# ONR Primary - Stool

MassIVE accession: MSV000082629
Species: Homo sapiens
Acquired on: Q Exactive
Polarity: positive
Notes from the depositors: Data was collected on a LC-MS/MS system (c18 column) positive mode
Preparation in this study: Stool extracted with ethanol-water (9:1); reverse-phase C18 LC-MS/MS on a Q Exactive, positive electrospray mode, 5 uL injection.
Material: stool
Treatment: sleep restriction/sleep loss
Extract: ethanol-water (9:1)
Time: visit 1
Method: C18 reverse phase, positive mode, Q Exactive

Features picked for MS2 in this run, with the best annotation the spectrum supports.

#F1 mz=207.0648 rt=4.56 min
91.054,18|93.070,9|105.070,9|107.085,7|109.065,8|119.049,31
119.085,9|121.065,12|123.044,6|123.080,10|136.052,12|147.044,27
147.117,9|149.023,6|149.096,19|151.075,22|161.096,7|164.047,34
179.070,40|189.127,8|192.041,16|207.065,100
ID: The ion is C11H11O4+.
Peak formulas, by exact mass: 207.065 precursor | 192.041 C10H8O4+• | 179.070 C10H11O3+ | 164.047 C9H8O3+• | 151.075 C9H11O2+ | 149.023 C8H5O3+ | 147.044 C9H7O2+ | 136.052 C8H8O2+• | 123.044 C7H7O2+ | 121.065 C8H9O+ | 119.085 C9H11+ | 119.049 C8H7O+ | 109.065 C7H9O+ | 107.085 C8H11+ | 105.070 C8H9+ | 93.070 C7H9+ | 91.054 C7H7+

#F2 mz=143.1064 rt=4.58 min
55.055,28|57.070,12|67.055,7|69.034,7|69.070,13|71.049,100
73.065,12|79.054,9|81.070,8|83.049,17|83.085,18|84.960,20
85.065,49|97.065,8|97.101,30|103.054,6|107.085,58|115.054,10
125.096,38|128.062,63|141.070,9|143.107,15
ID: The ion is C8H15O2+.
Peak formulas, by exact mass: 143.107 precursor | 107.085 C8H11+ | 97.101 C7H13+ | 97.065 C6H9O+ | 85.065 C5H9O+ | 83.085 C6H11+ | 83.049 C5H7O+ | 81.070 C6H9+ | 79.054 C6H7+ | 73.065 C4H9O+ | 71.049 C4H7O+ | 69.070 C5H9+ | 69.034 C4H5O+ | 67.055 C5H7+ | 57.070 C4H9+ | 55.055 C4H7+

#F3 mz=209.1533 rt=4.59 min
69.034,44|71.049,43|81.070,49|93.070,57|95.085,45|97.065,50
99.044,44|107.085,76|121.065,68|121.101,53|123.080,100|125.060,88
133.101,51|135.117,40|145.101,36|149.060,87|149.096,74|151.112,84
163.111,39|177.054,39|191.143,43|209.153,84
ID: C13H21O2+; most likely C13H20O2 as [M+H]+. No structure assigned.
Candidates for C13H20O2 [M+H]+, with the chance of each: CC(=O)C=CC1C(C)=CC(O)CC1(C)C 6% | CC(=O)C=CC12OC1(C)CCCC2(C)C 5% | not listed 89%
Peak formulas, by exact mass: 209.153 precursor | 191.143 C13H19O+ | 163.111 C11H15O+ | 151.112 C10H15O+ | 149.096 C10H13O+ | 145.101 C11H13+ | 135.117 C10H15+ | 133.101 C10H13+ | 125.060 C7H9O2+ | 121.065 C8H9O+ | 107.085 C8H11+ | 99.044 C5H7O2+ | 97.065 C6H9O+ | 95.085 C7H11+ | 93.070 C7H9+ | 81.070 C6H9+ | 71.049 C4H7O+ | 69.034 C4H5O+

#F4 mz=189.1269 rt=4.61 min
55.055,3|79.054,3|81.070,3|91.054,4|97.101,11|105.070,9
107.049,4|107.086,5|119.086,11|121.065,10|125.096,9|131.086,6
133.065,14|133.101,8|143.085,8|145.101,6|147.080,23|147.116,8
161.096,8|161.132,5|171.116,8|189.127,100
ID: The ion is C13H17O+.
Peak formulas, by exact mass: 189.127 precursor | 171.116 C13H15+ | 161.132 C12H17+ | 161.096 C11H13O+ | 147.116 C11H15+ | 147.080 C10H11O+ | 145.101 C11H13+ | 143.085 C11H11+ | 133.101 C10H13+ | 133.065 C9H9O+ | 131.086 C10H11+ | 121.065 C8H9O+ | 119.086 C9H11+ | 107.086 C8H11+ | 107.049 C7H7O+ | 105.070 C8H9+ | 97.101 C7H13+ | 91.054 C7H7+ | 81.070 C6H9+ | 79.054 C6H7+ | 55.055 C4H7+

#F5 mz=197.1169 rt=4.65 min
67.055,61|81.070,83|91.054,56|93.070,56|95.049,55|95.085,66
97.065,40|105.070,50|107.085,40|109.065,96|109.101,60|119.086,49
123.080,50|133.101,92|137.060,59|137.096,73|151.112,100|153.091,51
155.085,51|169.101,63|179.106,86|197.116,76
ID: The ion is C11H17O3+.
Peak formulas, by exact mass: 197.116 precursor | 179.106 C11H15O2+ | 153.091 C9H13O2+ | 151.112 C10H15O+ | 137.096 C9H13O+ | 137.060 C8H9O2+ | 133.101 C10H13+ | 119.086 C9H11+ | 109.101 C8H13+ | 109.065 C7H9O+ | 107.085 C8H11+ | 105.070 C8H9+ | 97.065 C6H9O+ | 95.085 C7H11+ | 95.049 C6H7O+ | 93.070 C7H9+ | 91.054 C7H7+ | 81.070 C6H9+ | 67.055 C5H7+

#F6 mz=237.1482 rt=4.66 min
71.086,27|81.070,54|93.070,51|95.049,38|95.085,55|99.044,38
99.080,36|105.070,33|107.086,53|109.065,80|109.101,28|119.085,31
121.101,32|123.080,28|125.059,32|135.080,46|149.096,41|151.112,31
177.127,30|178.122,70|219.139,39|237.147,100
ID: The ion is C14H21O3+.
Peak formulas, by exact mass: 237.147 precursor | 219.139 C14H19O2+ | 177.127 C12H17O+ | 151.112 C10H15O+ | 149.096 C10H13O+ | 125.059 C7H9O2+ | 119.085 C9H11+ | 109.101 C8H13+ | 109.065 C7H9O+ | 107.086 C8H11+ | 105.070 C8H9+ | 99.080 C6H11O+ | 99.044 C5H7O2+ | 95.085 C7H11+ | 95.049 C6H7O+ | 93.070 C7H9+ | 81.070 C6H9+ | 71.086 C5H11+

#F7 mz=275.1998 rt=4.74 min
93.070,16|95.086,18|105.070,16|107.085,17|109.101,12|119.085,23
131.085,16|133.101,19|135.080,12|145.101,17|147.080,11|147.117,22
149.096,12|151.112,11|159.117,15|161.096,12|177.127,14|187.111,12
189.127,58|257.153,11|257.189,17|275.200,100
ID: The ion is C18H27O2+.
Peak formulas, by exact mass: 275.200 precursor | 257.189 C18H25O+ | 189.127 C13H17O+ | 187.111 C13H15O+ | 177.127 C12H17O+ | 161.096 C11H13O+ | 159.117 C12H15+ | 151.112 C10H15O+ | 149.096 C10H13O+ | 147.117 C11H15+ | 147.080 C10H11O+ | 145.101 C11H13+ | 133.101 C10H13+ | 131.085 C10H11+ | 119.085 C9H11+ | 109.101 C8H13+ | 107.085 C8H11+ | 105.070 C8H9+ | 95.086 C7H11+ | 93.070 C7H9+

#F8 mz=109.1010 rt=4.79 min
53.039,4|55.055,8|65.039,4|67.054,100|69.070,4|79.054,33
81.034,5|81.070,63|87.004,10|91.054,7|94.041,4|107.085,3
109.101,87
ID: The ion is C8H13+.
Peak formulas, by exact mass: 109.101 precursor | 81.070 C6H9+ | 79.054 C6H7+ | 69.070 C5H9+ | 67.054 C5H7+ | 65.039 C5H5+ | 55.055 C4H7+

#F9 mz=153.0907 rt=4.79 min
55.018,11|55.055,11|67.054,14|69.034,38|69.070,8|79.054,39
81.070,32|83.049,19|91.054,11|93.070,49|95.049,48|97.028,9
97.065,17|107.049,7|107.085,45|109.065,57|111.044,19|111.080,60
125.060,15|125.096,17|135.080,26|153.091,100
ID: The ion is C9H13O2+.
Peak formulas, by exact mass: 153.091 precursor | 125.060 C7H9O2+ | 111.080 C7H11O+ | 111.044 C6H7O2+ | 109.065 C7H9O+ | 107.085 C8H11+ | 107.049 C7H7O+ | 97.065 C6H9O+ | 97.028 C5H5O2+ | 95.049 C6H7O+ | 93.070 C7H9+ | 91.054 C7H7+ | 83.049 C5H7O+ | 81.070 C6H9+ | 79.054 C6H7+ | 69.070 C5H9+ | 69.034 C4H5O+ | 67.054 C5H7+ | 55.055 C4H7+ | 55.018 C3H3O+

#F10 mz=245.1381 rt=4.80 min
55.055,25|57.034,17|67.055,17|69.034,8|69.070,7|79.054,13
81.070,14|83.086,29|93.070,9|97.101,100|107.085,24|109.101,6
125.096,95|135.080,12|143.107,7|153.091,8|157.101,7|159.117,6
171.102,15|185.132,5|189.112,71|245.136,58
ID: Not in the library, but it fragments like Diethyl 2-methyl-3-oxosuccinate (CCOC(=O)C(=O)C(C)C(=O)OCC) offset by +42.0470 = +C3H6. Likely C12H20O5, observed as [M+H]+. The link is tentative.
Peak formulas, by exact mass: 245.136 precursor | 189.112 C9H17O4+ | 171.102 C9H15O3+ | 153.091 C9H13O2+ | 109.101 C8H13+ | 107.085 C8H11+ | 97.101 C7H13+ | 93.070 C7H9+ | 83.086 C6H11+ | 81.070 C6H9+ | 79.054 C6H7+ | 69.070 C5H9+ | 69.034 C4H5O+ | 67.055 C5H7+ | 57.034 C3H5O+ | 55.055 C4H7+

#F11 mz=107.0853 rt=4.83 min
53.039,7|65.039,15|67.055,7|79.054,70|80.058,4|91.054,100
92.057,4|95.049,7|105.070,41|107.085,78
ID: The ion is C8H11+.
Peak formulas, by exact mass: 107.085 precursor | 91.054 C7H7+ | 79.054 C6H7+ | 67.055 C5H7+ | 65.039 C5H5+ | 53.039 C4H5+

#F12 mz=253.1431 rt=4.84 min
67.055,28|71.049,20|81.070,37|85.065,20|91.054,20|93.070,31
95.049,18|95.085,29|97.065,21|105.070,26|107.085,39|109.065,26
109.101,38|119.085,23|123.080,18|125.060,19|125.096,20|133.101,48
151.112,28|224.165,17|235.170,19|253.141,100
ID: No confident match or formula.

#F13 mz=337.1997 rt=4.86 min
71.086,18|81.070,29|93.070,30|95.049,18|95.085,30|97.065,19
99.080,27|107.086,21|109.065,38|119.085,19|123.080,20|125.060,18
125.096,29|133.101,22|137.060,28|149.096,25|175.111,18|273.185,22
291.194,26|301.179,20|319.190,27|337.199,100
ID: Not annotated.

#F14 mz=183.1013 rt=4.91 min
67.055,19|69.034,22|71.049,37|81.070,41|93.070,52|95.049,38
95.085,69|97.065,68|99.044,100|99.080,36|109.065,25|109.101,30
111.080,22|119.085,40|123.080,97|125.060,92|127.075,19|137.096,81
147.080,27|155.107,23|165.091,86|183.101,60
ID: The ion is C10H15O3+.
Peak formulas, by exact mass: 183.101 precursor | 165.091 C10H13O2+ | 155.107 C9H15O2+ | 147.080 C10H11O+ | 137.096 C9H13O+ | 127.075 C7H11O2+ | 125.060 C7H9O2+ | 119.085 C9H11+ | 111.080 C7H11O+ | 109.101 C8H13+ | 109.065 C7H9O+ | 99.080 C6H11O+ | 99.044 C5H7O2+ | 97.065 C6H9O+ | 95.085 C7H11+ | 95.049 C6H7O+ | 93.070 C7H9+ | 81.070 C6H9+ | 71.049 C4H7O+ | 69.034 C4H5O+ | 67.055 C5H7+

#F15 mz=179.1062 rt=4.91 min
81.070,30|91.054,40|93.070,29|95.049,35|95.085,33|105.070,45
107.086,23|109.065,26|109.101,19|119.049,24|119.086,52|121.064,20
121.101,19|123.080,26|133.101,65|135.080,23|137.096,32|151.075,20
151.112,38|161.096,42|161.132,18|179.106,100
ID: C11H15O2+; most likely C11H14O2 as [M+H]+. No structure assigned.
Candidates, with the chance of each: Loliolide, CC1(C)CC(O)CC2(C)OC(=O)C=C12 as [M+H-H2O]+ 19% | 4a,7-dimethyl-6,8a-dihydro-5H-chromen-2-one, CC1=CC2OC(=O)C=CC2(C)CC1 as [M+H]+ 4% | not listed 77%
Peak formulas, by exact mass: 179.106 precursor | 161.096 C11H13O+ | 151.112 C10H15O+ | 151.075 C9H11O2+ | 137.096 C9H13O+ | 133.101 C10H13+ | 121.064 C8H9O+ | 119.086 C9H11+ | 119.049 C8H7O+ | 109.101 C8H13+ | 109.065 C7H9O+ | 107.086 C8H11+ | 105.070 C8H9+ | 95.085 C7H11+ | 95.049 C6H7O+ | 93.070 C7H9+ | 91.054 C7H7+ | 81.070 C6H9+

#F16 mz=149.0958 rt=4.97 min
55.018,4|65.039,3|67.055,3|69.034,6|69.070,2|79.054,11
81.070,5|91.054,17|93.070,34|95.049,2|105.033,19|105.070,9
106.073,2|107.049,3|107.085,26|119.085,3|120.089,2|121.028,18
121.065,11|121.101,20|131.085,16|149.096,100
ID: The ion is C10H13O+.
Peak formulas, by exact mass: 149.096 precursor | 131.085 C10H11+ | 121.065 C8H9O+ | 119.085 C9H11+ | 107.085 C8H11+ | 107.049 C7H7O+ | 105.070 C8H9+ | 105.033 C7H5O+ | 95.049 C6H7O+ | 93.070 C7H9+ | 91.054 C7H7+ | 81.070 C6H9+ | 79.054 C6H7+ | 69.070 C5H9+ | 69.034 C4H5O+ | 67.055 C5H7+ | 65.039 C5H5+ | 55.018 C3H3O+

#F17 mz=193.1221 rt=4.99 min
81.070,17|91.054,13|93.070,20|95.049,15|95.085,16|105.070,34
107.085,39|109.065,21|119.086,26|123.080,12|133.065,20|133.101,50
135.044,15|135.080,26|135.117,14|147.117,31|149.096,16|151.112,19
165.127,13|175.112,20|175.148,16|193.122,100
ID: The ion is C12H17O2+.
Peak formulas, by exact mass: 193.122 precursor | 175.112 C12H15O+ | 165.127 C11H17O+ | 151.112 C10H15O+ | 149.096 C10H13O+ | 147.117 C11H15+ | 135.117 C10H15+ | 135.044 C8H7O2+ | 133.101 C10H13+ | 133.065 C9H9O+ | 119.086 C9H11+ | 109.065 C7H9O+ | 107.085 C8H11+ | 105.070 C8H9+ | 95.085 C7H11+ | 95.049 C6H7O+ | 93.070 C7H9+ | 91.054 C7H7+ | 81.070 C6H9+

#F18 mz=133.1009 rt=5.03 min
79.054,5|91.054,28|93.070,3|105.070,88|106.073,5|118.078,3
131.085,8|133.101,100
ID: The ion is C10H13+.
Peak formulas, by exact mass: 133.101 precursor | 105.070 C8H9+ | 91.054 C7H7+ | 79.054 C6H7+

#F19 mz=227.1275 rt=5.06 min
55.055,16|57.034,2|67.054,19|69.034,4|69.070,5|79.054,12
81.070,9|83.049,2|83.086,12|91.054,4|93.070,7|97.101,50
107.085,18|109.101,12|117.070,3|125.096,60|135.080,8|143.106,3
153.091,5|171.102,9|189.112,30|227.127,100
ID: The ion is C12H19O4+.
Peak formulas, by exact mass: 227.127 precursor | 189.112 C9H17O4+ | 171.102 C9H15O3+ | 153.091 C9H13O2+ | 143.106 C8H15O2+ | 117.070 C9H9+ | 109.101 C8H13+ | 107.085 C8H11+ | 97.101 C7H13+ | 93.070 C7H9+ | 91.054 C7H7+ | 83.086 C6H11+ | 83.049 C5H7O+ | 81.070 C6H9+ | 79.054 C6H7+ | 69.070 C5H9+ | 69.034 C4H5O+ | 67.054 C5H7+ | 55.055 C4H7+

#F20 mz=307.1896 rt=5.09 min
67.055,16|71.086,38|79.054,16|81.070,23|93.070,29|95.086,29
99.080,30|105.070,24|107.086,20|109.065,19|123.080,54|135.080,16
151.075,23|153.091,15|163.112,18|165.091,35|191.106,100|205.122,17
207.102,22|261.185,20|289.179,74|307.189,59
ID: The ion is C18H27O4+.
Peak formulas, by exact mass: 307.189 precursor | 289.179 C18H25O3+ | 261.185 C17H25O2+ | 207.102 C12H15O3+ | 205.122 C13H17O2+ | 191.106 C12H15O2+ | 165.091 C10H13O2+ | 163.112 C11H15O+ | 153.091 C9H13O2+ | 151.075 C9H11O2+ | 109.065 C7H9O+ | 107.086 C8H11+ | 105.070 C8H9+ | 99.080 C6H11O+ | 95.086 C7H11+ | 93.070 C7H9+ | 81.070 C6H9+ | 79.054 C6H7+ | 71.086 C5H11+ | 67.055 C5H7+

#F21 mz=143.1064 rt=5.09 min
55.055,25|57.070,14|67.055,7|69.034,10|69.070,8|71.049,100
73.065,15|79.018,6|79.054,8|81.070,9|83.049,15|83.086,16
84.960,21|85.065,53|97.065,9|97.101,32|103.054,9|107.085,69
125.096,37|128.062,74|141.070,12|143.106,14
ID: The ion is C8H15O2+.
Peak formulas, by exact mass: 143.106 precursor | 107.085 C8H11+ | 97.101 C7H13+ | 97.065 C6H9O+ | 85.065 C5H9O+ | 83.086 C6H11+ | 83.049 C5H7O+ | 81.070 C6H9+ | 79.054 C6H7+ | 73.065 C4H9O+ | 71.049 C4H7O+ | 69.070 C5H9+ | 69.034 C4H5O+ | 67.055 C5H7+ | 57.070 C4H9+ | 55.055 C4H7+

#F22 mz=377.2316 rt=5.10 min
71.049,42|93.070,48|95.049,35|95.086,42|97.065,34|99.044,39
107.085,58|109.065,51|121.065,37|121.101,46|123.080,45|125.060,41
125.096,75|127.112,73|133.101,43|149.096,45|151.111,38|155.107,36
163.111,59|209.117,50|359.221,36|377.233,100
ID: Ion formula probably C22H33O5+.
Peak formulas, by exact mass: 377.233 precursor | 359.221 C22H31O4+ | 209.117 C12H17O3+ | 163.111 C11H15O+ | 155.107 C9H15O2+ | 151.111 C10H15O+ | 149.096 C10H13O+ | 133.101 C10H13+ | 127.112 C8H15O+ | 125.060 C7H9O2+ | 121.065 C8H9O+ | 109.065 C7H9O+ | 107.085 C8H11+ | 99.044 C5H7O2+ | 97.065 C6H9O+ | 95.086 C7H11+ | 95.049 C6H7O+ | 93.070 C7H9+ | 71.049 C4H7O+

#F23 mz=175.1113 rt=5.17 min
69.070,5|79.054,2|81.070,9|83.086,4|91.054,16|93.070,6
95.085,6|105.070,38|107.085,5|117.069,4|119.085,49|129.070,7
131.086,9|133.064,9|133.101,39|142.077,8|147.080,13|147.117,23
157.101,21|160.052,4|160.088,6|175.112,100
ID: The ion is C12H15O+.
Peak formulas, by exact mass: 175.112 precursor | 160.088 C11H12O+• | 157.101 C12H13+ | 147.117 C11H15+ | 147.080 C10H11O+ | 142.077 C11H10+• | 133.101 C10H13+ | 133.064 C9H9O+ | 131.086 C10H11+ | 129.070 C10H9+ | 119.085 C9H11+ | 117.069 C9H9+ | 107.085 C8H11+ | 105.070 C8H9+ | 95.085 C7H11+ | 93.070 C7H9+ | 91.054 C7H7+ | 83.086 C6H11+ | 81.070 C6H9+ | 79.054 C6H7+ | 69.070 C5H9+

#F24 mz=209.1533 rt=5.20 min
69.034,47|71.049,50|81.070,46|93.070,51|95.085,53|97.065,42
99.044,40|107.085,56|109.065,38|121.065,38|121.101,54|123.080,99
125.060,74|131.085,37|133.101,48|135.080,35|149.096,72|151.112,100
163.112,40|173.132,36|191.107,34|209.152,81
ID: C13H21O2+; most likely C13H20O2 as [M+H]+. No structure assigned.
Candidates for C13H20O2 [M+H]+, with the chance of each: CC(=O)C=CC12OC1(C)CCCC2(C)C 13% | hydroxy-beta-ionone, CC(=O)C=CC1=C(C)CC(O)CC1(C)C 5% | not listed 82%
Peak formulas, by exact mass: 209.152 precursor | 173.132 C13H17+ | 163.112 C11H15O+ | 151.112 C10H15O+ | 149.096 C10H13O+ | 133.101 C10H13+ | 131.085 C10H11+ | 125.060 C7H9O2+ | 121.065 C8H9O+ | 109.065 C7H9O+ | 107.085 C8H11+ | 99.044 C5H7O2+ | 97.065 C6H9O+ | 95.085 C7H11+ | 93.070 C7H9+ | 81.070 C6H9+ | 71.049 C4H7O+ | 69.034 C4H5O+

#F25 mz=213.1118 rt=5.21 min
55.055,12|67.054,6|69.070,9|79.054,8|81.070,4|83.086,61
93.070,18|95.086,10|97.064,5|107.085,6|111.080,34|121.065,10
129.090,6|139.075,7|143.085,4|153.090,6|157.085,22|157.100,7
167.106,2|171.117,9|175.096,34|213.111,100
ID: The ion is C11H17O4+.
Peak formulas, by exact mass: 213.111 precursor | 175.096 C8H15O4+ | 157.085 C8H13O3+ | 153.090 C9H13O2+ | 139.075 C8H11O2+ | 129.090 C7H13O2+ | 121.065 C8H9O+ | 111.080 C7H11O+ | 107.085 C8H11+ | 97.064 C6H9O+ | 95.086 C7H11+ | 93.070 C7H9+ | 83.086 C6H11+ | 81.070 C6H9+ | 79.054 C6H7+ | 69.070 C5H9+ | 67.054 C5H7+ | 55.055 C4H7+
